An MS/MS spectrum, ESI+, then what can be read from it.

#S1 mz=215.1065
pico 57.0339 intens. 40 (C3H5O+), pico 60.0447 intens. 3, pico 67.0545 intens. 4 (C5H7+), pico 69.0703 intens. 3 (C5H9+), pico 81.0700 intens. 3 (C6H9+),
pico 91.0542 intens. 9 (C7H7+), pico 95.0490 intens. 4 (C6H7O+), pico 95.0851 intens. 3 (C7H11+), pico 107.0490 intens. 9 (C7H7O+), pico 117.0699 intens. 3 (C9H9+ loss of C5H6O2),
pico 129.0698 intens. 3 (C10H9+ loss of C4H6O2), pico 131.0491 intens. 18 (C9H7O+ loss of C5H8O), pico 131.0855 intens. 4 (C10H11+ loss of C4H4O2), pico 141.0702 intens. 3 (C11H9+ loss of C3H6O2), pico 144.0566 intens. 5 (C10H8O+•),
pico 145.0650 intens. 4 (C10H9O+ loss of C4H6O), pico 157.0648 intens. 4 (C11H9O+ loss of C3H6O), pico 159.0807 intens. 9 (C11H11O+ loss of C3H4O), pico 159.1174 intens. 2 (C12H15+ loss of C2O2), pico 169.1011 intens. 4 (C13H13+ loss of CH2O2),
pico 173.0962 intens. 3 (C12H13O+ loss of C2H2O), pico 179.0860 intens. 3 (C14H11+ loss of 2 H2O), pico 182.0719 intens. 3, pico 185.2095 intens. 5, pico 186.0681 intens. 3,
pico 187.1115 intens. 4 (C13H15O+ loss of CO), pico 197.0958 intens. 8 (C14H13O+ loss of H2O), pico 215.1067 intens. 100 (C14H15O2+ (precursor))
ID: The ion is C14H15O2+. Estimated probability 0.99. RT = 269 s

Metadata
Source given for the study: environmental samples
MS platform: Q Exactive
Method: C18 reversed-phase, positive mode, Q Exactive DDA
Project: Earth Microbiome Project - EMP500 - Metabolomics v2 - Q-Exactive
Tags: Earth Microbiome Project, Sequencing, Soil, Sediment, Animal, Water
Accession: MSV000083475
